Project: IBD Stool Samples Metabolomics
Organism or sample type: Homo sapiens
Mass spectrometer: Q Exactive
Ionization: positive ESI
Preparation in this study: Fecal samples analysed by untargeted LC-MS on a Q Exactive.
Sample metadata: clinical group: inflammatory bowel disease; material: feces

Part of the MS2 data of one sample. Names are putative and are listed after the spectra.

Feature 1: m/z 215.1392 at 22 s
{"peakList": [[70.0655,1.00,"C4H8N+"],[71.0688,0.05],[72.0811,0.06,"C4H10N+"],[116.0709,0.11,"C5H10NO2+ loss of C5H9NO"],[215.1392,0.28,"precursor"]]}
Feature 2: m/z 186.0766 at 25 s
{"peakList": [[55.9349,0.06],[72.0811,0.05,"C4H10N+"],[84.0446,0.09,"C4H6NO+"],[86.0966,0.07,"C5H12N+ loss of C3O4"],[105.9350,0.06],[112.0759,0.20,"C6H10NO+ loss of C2H2O3"],[126.0554,0.06,"C6H8NO2+ loss of C2H4O2"],[128.9512,0.06],[140.0710,1.00,"C7H10NO2+ loss of CH2O2"],[141.0744,0.07],[142.1229,0.04],[163.9404,0.07],[170.0813,0.12],[186.0766,0.13,"precursor"]]}
Feature 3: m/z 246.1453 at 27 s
{"peakList": [[70.0655,0.19,"C4H8N+"],[72.0811,1.00,"C4H10N+"],[84.0445,0.25,"C4H6NO+"],[86.0968,0.14,"C5H12N+"],[118.0864,0.76,"C5H12NO2+"],[124.0875,0.07,"C6H10N3+"],[129.0663,0.07,"C5H9N2O2+"],[129.1028,0.12,"C6H13N2O+"],[130.0505,0.14,"C5H8NO3+"],[175.1084,0.12,"C7H15N2O3+ loss of C3H5NO"],[184.0974,0.16,"C9H14NO3+ loss of CH6N2O"],[224.9279,0.14],[230.1031,0.12],[246.1488,0.11]]}
Feature 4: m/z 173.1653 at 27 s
{"peakList": [[55.9349,0.04],[71.0495,0.08,"C4H7O+"],[86.0966,1.00,"C5H12N+ loss of C4H9NO"],[87.0999,0.05],[100.0758,0.08,"C5H10NO+ loss of C4H11N"],[100.1122,0.07,"C6H14N+ loss of C3H7NO"],[103.1231,0.08,"C5H15N2+ loss of C4H6O"],[114.0916,0.05,"C6H12NO+ loss of C3H9N"],[128.9510,0.11],[146.9616,0.05],[149.9407,0.07],[156.1385,0.43,"C9H18NO+ loss of NH3"],[157.1417,0.05],[173.1652,0.58,"precursor"]]}
Feature 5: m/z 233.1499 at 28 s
{"peakList": [[55.0547,0.05,"C4H7+"],[70.0655,1.00,"C4H8N+"],[72.0811,0.58,"C4H10N+"],[74.0603,0.07,"C3H8NO+"],[86.0965,0.08,"C5H12N+"],[100.0758,0.19,"C5H10NO+"],[107.0494,0.07,"C7H7O+"],[112.0871,0.50],[116.0708,0.10,"C5H10NO2+"],[127.0505,0.11,"C5H7N2O2+"],[134.0815,0.49,"C5H12NO3+ loss of C5H9NO"],[139.0619,0.08],[144.0659,0.05,"C6H10NO3+ loss of C4H11NO"],[193.9306,0.06]]}
Feature 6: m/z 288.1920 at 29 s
{"peakList": [[70.0655,0.10,"C4H8N+"],[72.0811,1.00,"C4H10N+"],[73.0844,0.07],[84.0809,0.06,"C5H10N+"],[86.0966,0.35,"C5H12N+"],[100.0759,0.07,"C5H10NO+"],[143.1182,0.10,"C7H15N2O+"],[171.1495,0.55,"C9H19N2O+"],[172.1528,0.07],[185.1655,0.11,"C10H21N2O+"],[189.1240,0.11,"C8H17N2O3+ loss of C5H9NO"],[195.1135,0.06,"C10H15N2O2+ loss of C3H11NO2"],[199.1448,0.18,"C10H19N2O2+ loss of C3H7NO2"],[208.8835,0.05]]}
Feature 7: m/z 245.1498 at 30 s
{"peakList": [[72.0810,0.06,"C4H10N+"],[86.0966,0.11,"C5H12N+"],[87.0555,0.09,"C3H7N2O+"],[100.0758,0.29,"C5H10NO+"],[101.0598,0.17,"C5H9O2+"],[118.0864,0.20,"C5H12NO2+"],[141.1026,0.08,"C7H13N2O+"],[142.0325,0.05],[143.1181,0.05,"C7H15N2O+"],[166.0864,0.11,"C9H12NO2+ loss of C2H9NO2"],[187.1080,0.08,"C8H15N2O3+ loss of C3H6O"],[212.0923,0.14],[229.1181,0.09,"C10H17N2O4+ loss of CH4"],[245.1497,1.00,"precursor"]]}
Feature 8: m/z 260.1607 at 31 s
{"peakList": [[72.0811,0.15,"C4H10N+"],[83.0605,0.30,"C4H7N2+"],[84.0446,0.31,"C4H6NO+"],[84.0809,0.14,"C5H10N+"],[86.0966,1.00,"C5H12N+"],[129.0662,0.23,"C5H9N2O2+"],[132.1024,0.21,"C6H14NO2+"],[143.1184,0.15,"C7H15N2O+"],[157.1337,0.30,"C8H17N2O+"],[196.1451,0.17,"C10H18N3O+ loss of CH2O2 + H2O"],[197.1289,0.51,"C10H17N2O2+ loss of CH5NO2"],[242.1500,0.77,"C11H20N3O3+ loss of H2O"],[243.1342,0.27,"C11H19N2O4+ loss of NH3"],[243.1533,0.09]]}
Feature 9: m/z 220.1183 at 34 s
{"peakList": [[60.0449,0.18],[72.0447,0.09,"C3H6NO+"],[85.0649,0.06,"C5H9O+"],[86.0966,0.12,"C5H12N+"],[90.0550,1.00,"C3H8NO2+"],[103.0755,0.06,"C5H11O2+ from *C(O)C(C)(C)CO"],[116.0345,0.17,"C4H6NO3+ from *C(=O)NCCC(=O)O"],[124.0761,0.13,"C7H10NO+ loss of C2H8O4"],[132.1023,0.13],[142.0867,0.06,"C7H12NO2+ loss of C2H6O3"],[173.1290,0.06],[184.0973,0.21,"C9H14NO3+ loss of 2 H2O"],[202.1080,0.35,"C9H16NO4+ loss of H2O"],[220.1181,0.38,"precursor"]]}
Feature 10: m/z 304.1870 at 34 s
{"peakList": [[72.0811,0.07,"C4H10N+"],[74.0604,0.12,"C3H8NO+"],[86.0966,0.43,"C5H12N+"],[90.9767,0.04],[101.0711,0.13,"C4H9N2O+"],[116.0710,0.04],[134.0816,0.11,"C5H12NO3+"],[142.1230,0.04],[143.1183,0.16,"C7H15N2O+"],[157.1338,0.12,"C8H17N2O+"],[187.1446,1.00,"C9H19N2O2+"],[188.1482,0.08],[209.1290,0.04,"C11H17N2O2+ loss of C2H9NO3"],[215.1394,0.23,"C10H19N2O3+ loss of C3H7NO2"]]}
Feature 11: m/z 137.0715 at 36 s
{"peakList": [[55.9350,0.06],[81.0701,0.09,"C6H9+ loss of CN2O"],[82.0653,0.09,"C5H8N+ loss of C2HNO"],[91.0543,0.28],[95.0492,0.07,"C6H7O+ loss of CH2N2"],[95.0605,0.47,"C5H7N2+ loss of C2H2O"],[96.0444,0.16,"C5H6NO+ loss of C2H3N"],[110.0603,0.15,"C6H8NO+ loss of HCN"],[110.0966,0.11],[111.0555,0.08,"C5H7N2O+ loss of C2H2"],[113.9639,0.06],[120.0447,0.08,"C7H6NO+ loss of NH3"],[128.9512,0.13],[137.0714,1.00,"precursor"]]}
Feature 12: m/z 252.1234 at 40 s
{"peakList": [[55.0548,0.21,"C4H7+"],[72.0811,0.17,"C4H10N+"],[83.0492,0.08,"C5H7O+"],[87.0443,0.26,"C4H7O2+"],[95.0858,0.06,"C7H11+"],[99.0440,0.06,"C5H7O2+"],[101.0600,0.25,"C5H9O2+"],[107.0856,0.05,"C8H11+"],[136.0622,0.06],[152.0709,0.59,"C8H10NO2+"],[208.0971,0.06,"C11H14NO3+ loss of C2H4O"],[234.1130,0.07,"C13H16NO3+ loss of H2O"],[236.0919,0.09,"C12H14NO4+ loss of CH4"],[252.1233,1.00,"precursor"]]}

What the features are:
1 (215.1392): Ion C10H19N2O3+, likely [M+H]+ of C10H18N2O3; structure open. Likely class: Carboxylic acids and derivatives.
Candidates for C10H18N2O3 [M+H]+, with the chance of each: 0.16 H-Pro-Val-OH, CC(C)C(NC(=O)C1CCCN1)C(=O)O; 0.84 something else
2 (186.0766): Composition C8H12NO4+; not identified further.
3 (246.1453): Ion C10H20N3O4+, likely [M+H]+ of C10H19N3O4; structure open.
Candidates for C10H19N3O4 [M+H]+, with the chance of each: 0.16 Ala-Gly-Val, CC(N)C(=O)NCC(=O)NC(C(=O)O)C(C)C; 0.84 something else
4 (173.1653): Ion C9H21N2O+, likely [M+H]+ of C9H20N2O; structure open. Likely class: Carboximidic acids and derivatives.
5 (233.1499): Ion C10H21N2O4+, likely [M+H]+ of C10H20N2O4; structure open. Likely class: Carboxylic acids and derivatives.
Candidates for C10H20N2O4 [M+H]+, with the chance of each: 0.10 CC(C)C(N)C(=O)NC(C(=O)O)C(C)CO (in silico); 0.90 something else
6 (288.1920): Ion C13H26N3O4+, likely [M+H]+ of C13H25N3O4; structure open.
Candidates for C13H25N3O4 [M+H]+, with the chance of each: 0.27 Val-Val-Ala, CC(NC(=O)C(NC(=O)C(N)C(C)C)C(C)C)C(=O)O; 0.07 Val-Ala-Val, CC(NC(=O)C(N)C(C)C)C(=O)NC(C(=O)O)C(C)C; 0.66 something else
7 (245.1498): Composition C11H21N2O4+; not identified further. Likely class: Carboxylic acids and derivatives.
8 (260.1607): Ion C11H22N3O4+, likely [M+H]+ of C11H21N3O4; structure open. Likely class: Carboxylic acids and derivatives.
Candidates for C11H21N3O4 [M+H]+, with the chance of each: 0.10 Gln-Ile, CCC(C)C(NC(=O)C(N)CCC(N)=O)C(=O)O; 0.06 Gln-Leu, CC(C)CC(NC(=O)C(N)CCC(N)=O)C(=O)O; 0.84 something else
9 (220.1183): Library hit: pantothenic acid; C9H17NO5; [M+H]+; CC(C)(CO)C(O)C(=O)NCCC(=O)O. Compound class: Organic oxygen compounds > Organooxygen compounds.
10 (304.1870): Ion C13H26N3O5+, likely [M+H]+ of C13H25N3O5; structure open. Likely class: Polypeptides.
Candidates for C13H25N3O5 [M+H]+, with the chance of each: 0.29 Thr-Leu-Ala, CC(C)CC(NC(=O)C(N)C(C)O)C(=O)NC(C)C(=O)O; 0.12 Thr-Ile-Ala, CCC(C)C(NC(=O)C(N)C(C)O)C(=O)NC(C)C(=O)O; 0.59 something else
11 (137.0715): Composition C7H9N2O+; not identified further.
12 (252.1234): Composition C13H18NO4+; not identified further.
